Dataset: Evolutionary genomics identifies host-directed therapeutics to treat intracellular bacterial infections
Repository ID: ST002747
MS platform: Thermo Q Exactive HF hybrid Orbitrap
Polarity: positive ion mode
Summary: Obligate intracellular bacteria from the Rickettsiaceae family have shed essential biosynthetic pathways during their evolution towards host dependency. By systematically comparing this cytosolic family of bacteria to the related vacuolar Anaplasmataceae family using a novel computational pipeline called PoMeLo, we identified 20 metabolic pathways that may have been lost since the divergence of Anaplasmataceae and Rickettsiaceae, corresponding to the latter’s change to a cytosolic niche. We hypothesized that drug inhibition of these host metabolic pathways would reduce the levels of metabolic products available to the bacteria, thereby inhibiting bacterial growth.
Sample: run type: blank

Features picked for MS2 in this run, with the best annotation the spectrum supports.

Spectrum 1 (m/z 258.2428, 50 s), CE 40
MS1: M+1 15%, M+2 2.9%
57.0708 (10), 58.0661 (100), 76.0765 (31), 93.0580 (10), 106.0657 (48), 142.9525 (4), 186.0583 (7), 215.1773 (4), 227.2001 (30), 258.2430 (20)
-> Fragments: 76.0765 C3H10NO+, 58.0661 C3H8N+, 57.0708 C4H9+. Likely formula C15H31NO2 ([M+H]+, ion C15H32NO2+). Likely class: Fatty Acyls. Confidence 0.98.
Chance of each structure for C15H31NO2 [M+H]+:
- N-(2-hydroxyethyl)-N-methyldodecanamide, CCCCCCCCCCCC(=O)N(C)CCO 0.10
- other 0.90

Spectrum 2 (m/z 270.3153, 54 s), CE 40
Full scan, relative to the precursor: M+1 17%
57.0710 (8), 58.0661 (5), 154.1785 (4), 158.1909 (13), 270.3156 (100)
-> Fragments: 158.1909 C10H24N+, 58.0661 C3H8N+, 57.0710 C4H9+. Composition C18H40N+; not identified further. Likely class: Organonitrogen compounds. Confidence 1.00.

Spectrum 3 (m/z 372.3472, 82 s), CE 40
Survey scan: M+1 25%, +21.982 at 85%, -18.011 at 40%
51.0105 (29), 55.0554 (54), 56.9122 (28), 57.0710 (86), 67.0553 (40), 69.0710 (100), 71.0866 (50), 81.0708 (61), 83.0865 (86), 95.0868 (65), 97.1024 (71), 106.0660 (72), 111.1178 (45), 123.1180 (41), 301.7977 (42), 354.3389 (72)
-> Fragment formulas: 83.0865 C6H11+, 69.0710 C5H9+, 57.0710 C4H9+. Composition C22H46NO3+; not identified further. Confidence 1.00.

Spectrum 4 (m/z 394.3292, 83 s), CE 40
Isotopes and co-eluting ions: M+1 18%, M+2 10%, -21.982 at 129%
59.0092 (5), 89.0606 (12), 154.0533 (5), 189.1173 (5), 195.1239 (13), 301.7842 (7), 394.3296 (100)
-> Composition C22H45NNaO3+; not identified further. This ion alone may not settle the call. Confidence 0.96.

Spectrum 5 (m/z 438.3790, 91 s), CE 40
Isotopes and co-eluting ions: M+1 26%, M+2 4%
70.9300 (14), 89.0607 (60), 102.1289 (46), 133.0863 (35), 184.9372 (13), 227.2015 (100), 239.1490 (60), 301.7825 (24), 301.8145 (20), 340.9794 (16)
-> Composition C23H52NO6+; not identified further. Likely class: Organooxygen compounds. Confidence 0.96.

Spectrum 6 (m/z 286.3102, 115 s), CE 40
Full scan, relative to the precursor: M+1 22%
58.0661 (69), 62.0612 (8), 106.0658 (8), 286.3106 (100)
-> Fragment formulas: 62.0612 C2H8NO+, 58.0661 C3H8N+. Composition C18H40NO+; not identified further. Confidence 0.99.

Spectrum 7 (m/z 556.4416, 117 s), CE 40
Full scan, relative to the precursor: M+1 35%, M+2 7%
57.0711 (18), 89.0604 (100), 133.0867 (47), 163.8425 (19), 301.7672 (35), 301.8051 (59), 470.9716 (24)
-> Assigned ions: 133.0867 C6H13O3+, 89.0604 C4H9O2+, 57.0711 C4H9+. Likely formula C28H58O9 ([M+NH4]+, ion C28H62NO9+). Likely class: Organooxygen compounds. Confidence 0.94.
Chance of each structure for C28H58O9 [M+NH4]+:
- Octaethylene glycol monododecyl ether, CCCCCCCCCCCCOCCOCCOCCOCCOCCOCCOCCOCCO 0.49
- CCCCCCOCCOCCOCCOCCOCCOCCOCCOCCOCCCCCC 0.15
- CCCCCCCCOCCOCCOCCOCCOCCOCCOCCOCCOCCCC 0.09
- CCCCCCCOCCOCCOCCOCCOCCOCCOCCOCCOCCCCC 0.03
- other 0.24

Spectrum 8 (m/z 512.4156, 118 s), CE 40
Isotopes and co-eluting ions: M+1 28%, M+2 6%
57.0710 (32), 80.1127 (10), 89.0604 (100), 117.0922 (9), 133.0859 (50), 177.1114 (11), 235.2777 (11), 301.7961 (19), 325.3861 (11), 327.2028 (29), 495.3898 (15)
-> Peaks explained: 133.0859 C6H13O3+, 89.0604 C4H9O2+. Likely formula C26H54O8 ([M+NH4]+, ion C26H58NO8+). Likely class: Organooxygen compounds. Confidence 0.91.
Chance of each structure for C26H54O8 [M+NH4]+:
- Dodecylheptaglycol, CCCCCCCCCCCCOCCOCCOCCOCCOCCOCCOCCO 0.30
- CCCCCCCCCCC(C)OCCOCCOCCOCCOCCOCCOCCO (in silico) 0.05
- other 0.65

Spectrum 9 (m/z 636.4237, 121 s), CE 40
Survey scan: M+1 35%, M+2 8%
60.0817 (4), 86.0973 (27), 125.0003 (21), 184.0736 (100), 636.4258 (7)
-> Main product ions: 184.0736 C5H15NO4P+, 125.0003 C2H6O4P+, 86.0973 C5H12N+. Composition C32H63NO9P+; not identified further. Likely class: Glycerophospholipids. Confidence 0.99.

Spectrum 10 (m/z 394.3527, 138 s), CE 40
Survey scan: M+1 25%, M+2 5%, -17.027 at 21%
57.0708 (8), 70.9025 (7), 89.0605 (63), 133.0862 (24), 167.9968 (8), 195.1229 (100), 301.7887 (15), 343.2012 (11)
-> Peaks explained: 195.1229 C8H19O5+, 57.0708 C4H9+. Likely formula C21H44O5 ([M+NH4]+, ion C21H48NO5+). Likely class: Organooxygen compounds. Confidence 0.95.
Chance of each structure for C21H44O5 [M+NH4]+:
- 2-[2-[2-(2-tridecoxyethoxy)ethoxy]ethoxy]ethanol, CCCCCCCCCCCCCOCCOCCOCCOCCO 0.13
- 2-[2-[2-(2-tridecan-7-yloxyethoxy)ethoxy]ethoxy]ethanol, CCCCCCC(CCCCCC)OCCOCCOCCOCCO 0.06
- CCCCCCCCCCCC(C)OCCOCCOCCOCCO (in silico) 0.04
- other 0.77

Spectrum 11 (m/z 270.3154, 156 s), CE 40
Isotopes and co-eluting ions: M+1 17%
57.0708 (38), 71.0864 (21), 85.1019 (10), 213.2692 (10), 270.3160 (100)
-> Composition C18H40N+; not identified further. Likely class: Organonitrogen compounds. Confidence 1.00.

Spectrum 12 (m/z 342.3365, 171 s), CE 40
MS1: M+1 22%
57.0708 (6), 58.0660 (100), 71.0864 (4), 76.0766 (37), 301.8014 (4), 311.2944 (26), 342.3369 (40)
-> Fragments: 76.0766 C3H10NO+, 58.0660 C3H8N+, 57.0708 C4H9+. Likely formula C21H43NO2 ([M+H]+, ion C21H44NO2+). Likely class: Fatty Acyls. Confidence 0.99.
Chance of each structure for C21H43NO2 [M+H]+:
- N-(2-hydroxyethyl)-N-methyloctadecanamide, CCCCCCCCCCCCCCCCCC(=O)N(C)CCO 0.07
- 2-(methylamino)ethyl octadecanoate, CCCCCCCCCCCCCCCCCC(=O)OCCNC 0.03
- other 0.90

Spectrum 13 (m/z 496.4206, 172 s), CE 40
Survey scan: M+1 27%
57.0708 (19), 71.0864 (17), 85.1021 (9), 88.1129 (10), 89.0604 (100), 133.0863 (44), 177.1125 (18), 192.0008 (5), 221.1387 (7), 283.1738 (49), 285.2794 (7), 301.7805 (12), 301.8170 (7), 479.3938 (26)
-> Assigned ions: 85.1021 C6H13+, 71.0864 C5H11+, 57.0708 C4H9+. Likely formula C26H54O7 ([M+NH4]+, ion C26H58NO7+). Likely class: Organooxygen compounds. Confidence 0.97.
Chance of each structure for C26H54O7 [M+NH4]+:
- 3,6,9,12,15,18-Hexaoxadotriacontan-1-ol, CCCCCCCCCCCCCCOCCOCCOCCOCCOCCOCCO 0.54
- other 0.46

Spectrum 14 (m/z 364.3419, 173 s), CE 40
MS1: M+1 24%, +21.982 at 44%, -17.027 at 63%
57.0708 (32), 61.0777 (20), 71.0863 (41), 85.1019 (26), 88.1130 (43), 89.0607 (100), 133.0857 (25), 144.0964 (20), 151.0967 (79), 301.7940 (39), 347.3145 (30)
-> Assigned ions: 151.0967 C6H15O4+, 71.0863 C5H11+, 57.0708 C4H9+. Composition C20H46NO4+; not identified further. Likely class: Organooxygen compounds. Confidence 0.91.

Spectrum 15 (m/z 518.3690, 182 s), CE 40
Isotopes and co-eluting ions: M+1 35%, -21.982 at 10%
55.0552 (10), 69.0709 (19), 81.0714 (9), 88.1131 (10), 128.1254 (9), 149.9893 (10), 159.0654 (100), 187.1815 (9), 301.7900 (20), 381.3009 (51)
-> Fragment formulas: 381.3009 C23H41O4+, 159.0654 C7H11O4+, 69.0709 C5H9+, 55.0552 C4H7+. Likely formula C27H48O8 ([M+NH4]+, ion C27H52NO8+). Confidence 0.93.
Chance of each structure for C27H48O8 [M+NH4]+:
- 2,3-diacetyloxypropyl 12-acetyloxyoctadecanoate, CCCCCCC(CCCCCCCCCCC(=O)OCC(COC(C)=O)OC(C)=O)OC(C)=O 0.45
- 1,3-diacetyloxypropan-2-yl 12-acetyloxyoctadecanoate, CCCCCCC(CCCCCCCCCCC(=O)OC(COC(C)=O)COC(C)=O)OC(C)=O 0.07
- CCCCCCCC(CCCCCCCCCC(=O)OCC(COC(C)=O)OC(C)=O)OC(C)=O 0.06
- 2,3-diacetyloxypropyl 9-acetyloxyoctadecanoate, CCCCCCCCCC(CCCCCCCC(=O)OCC(COC(C)=O)OC(C)=O)OC(C)=O 0.04
- 1,3-diacetyloxypropan-2-yl 10-acetyloxyoctadecanoate, CCCCCCCCC(CCCCCCCCC(=O)OC(COC(C)=O)COC(C)=O)OC(C)=O 0.03
- other 0.35

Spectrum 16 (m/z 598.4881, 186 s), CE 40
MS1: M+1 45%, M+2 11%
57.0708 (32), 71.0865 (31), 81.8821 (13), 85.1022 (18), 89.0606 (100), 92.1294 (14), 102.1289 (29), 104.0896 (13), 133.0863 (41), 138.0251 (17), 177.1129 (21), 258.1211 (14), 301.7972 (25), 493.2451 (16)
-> Main product ions: 85.1022 C6H13+, 71.0865 C5H11+, 57.0708 C4H9+. Composition C31H68NO9+; not identified further. Likely class: Organooxygen compounds. Confidence 1.00.

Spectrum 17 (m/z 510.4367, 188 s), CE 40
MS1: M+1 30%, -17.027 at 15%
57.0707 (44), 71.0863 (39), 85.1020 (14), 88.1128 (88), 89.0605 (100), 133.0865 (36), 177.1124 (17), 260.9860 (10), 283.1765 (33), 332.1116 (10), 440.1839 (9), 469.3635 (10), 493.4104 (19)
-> Assigned ions: 283.1765 C12H27O7+, 71.0863 C5H11+, 57.0707 C4H9+. Composition C27H60NO7+; not identified further. Likely class: Organooxygen compounds. Confidence 0.99.

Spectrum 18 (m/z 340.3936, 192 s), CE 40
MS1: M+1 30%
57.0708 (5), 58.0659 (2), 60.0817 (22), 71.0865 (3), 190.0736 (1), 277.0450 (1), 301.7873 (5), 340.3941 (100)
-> Fragments: 71.0865 C5H11+, 60.0817 C3H10N+, 58.0659 C3H8N+, 57.0708 C4H9+. Composition C23H50N+; not identified further. Likely class: Organonitrogen compounds. Confidence 1.00.

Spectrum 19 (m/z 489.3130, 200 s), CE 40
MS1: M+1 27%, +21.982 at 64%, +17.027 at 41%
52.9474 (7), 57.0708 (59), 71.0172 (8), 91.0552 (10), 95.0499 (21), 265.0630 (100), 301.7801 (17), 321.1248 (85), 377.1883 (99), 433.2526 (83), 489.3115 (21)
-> Peaks explained: 433.2526 C25H38O4P+, 265.0630 C13H14O4P+, 57.0708 C4H9+. Likely formula C29H45O4P ([M+H]+, ion C29H46O4P+). Likely class: Organic phosphoric acids and derivatives. Confidence 0.93.
Chance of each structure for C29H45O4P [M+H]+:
- bis(2,4-ditert-butylphenyl) methyl phosphate, COP(=O)(Oc1ccc(C(C)(C)C)cc1C(C)(C)C)Oc1ccc(C(C)(C)C)cc1C(C)(C)C 0.30
- Cc1cc(C(C)(C)C)c(OP(=O)(O)Oc2ccc(C(C)(C)C)cc2C(C)(C)C)c(C(C)(C)C)c1 (in silico) 0.08
- other 0.62

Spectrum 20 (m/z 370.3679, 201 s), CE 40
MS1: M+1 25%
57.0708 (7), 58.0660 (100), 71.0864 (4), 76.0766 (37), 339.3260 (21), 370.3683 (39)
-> Assigned ions: 76.0766 C3H10NO+, 58.0660 C3H8N+. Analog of GABA-C20:0 (CCCCCCCCCCCCCCCCCCCC(=O)NCCCC(=O)O); mass difference -27.9949, -CO. Ion C23H48NO2+, neutral C23H47NO2. The link is tentative.

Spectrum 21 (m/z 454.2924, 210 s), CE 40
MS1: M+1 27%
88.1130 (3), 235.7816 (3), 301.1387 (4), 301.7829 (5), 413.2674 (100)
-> Composition C26H41NNaO4+; not identified further. This ion alone may not settle the call. Confidence 0.98.

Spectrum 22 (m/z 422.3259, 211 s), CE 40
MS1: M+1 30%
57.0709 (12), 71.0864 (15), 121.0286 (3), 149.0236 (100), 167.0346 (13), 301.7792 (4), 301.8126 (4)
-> Fragments: 167.0346 C8H7O4+, 149.0236 C8H5O3+, 71.0864 C5H11+. Likely formula C25H40O4 ([M+NH4]+, ion C25H44NO4+). Likely class: Benzene and substituted derivatives. Confidence 0.94.

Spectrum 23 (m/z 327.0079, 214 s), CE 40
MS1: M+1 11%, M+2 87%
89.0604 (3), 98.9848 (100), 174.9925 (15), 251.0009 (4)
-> Composition C9H19Cl3O4P+; not identified further. Likely class: Organic phosphoric acids and derivatives. Confidence 0.98.
Chance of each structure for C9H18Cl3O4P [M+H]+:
- Tris(1-chloro-2-propyl)phosphate, CC(CCl)OP(=O)(OC(C)CCl)OC(C)CCl 0.28
- bis(1-chloropropan-2-yl) 2-chloropropyl phosphate, CC(Cl)COP(=O)(OC(C)CCl)OC(C)CCl 0.05
- Tris(2-chloropropyl) phosphate, CC(Cl)COP(=O)(OCC(C)Cl)OCC(C)Cl 0.04
- other 0.63

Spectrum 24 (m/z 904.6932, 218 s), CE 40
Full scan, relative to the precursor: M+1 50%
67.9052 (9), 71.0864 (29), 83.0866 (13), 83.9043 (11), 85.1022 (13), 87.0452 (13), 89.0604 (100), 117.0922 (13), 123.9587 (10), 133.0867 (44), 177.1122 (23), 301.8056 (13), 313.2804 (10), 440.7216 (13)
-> Fragment formulas: 177.1122 C8H17O4+, 133.0867 C6H13O3+, 89.0604 C4H9O2+, 71.0864 C5H11+. Likely formula C46H94O15 ([M+NH4]+, ion C46H98NO15+). Likely class: Organooxygen compounds. Confidence 0.91.
Chance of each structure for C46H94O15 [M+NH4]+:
- CCCCCCCCCCCCCCCCCCOCCOCCOCCOCCOCCOCCOCCOCCOCCOCCOCCOCCOCCOCCO 0.49
- other 0.51

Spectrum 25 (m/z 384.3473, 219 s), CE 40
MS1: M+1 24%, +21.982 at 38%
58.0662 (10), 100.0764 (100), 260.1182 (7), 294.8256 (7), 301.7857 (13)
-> Composition C23H46NO3+; not identified further. Confidence 0.97.
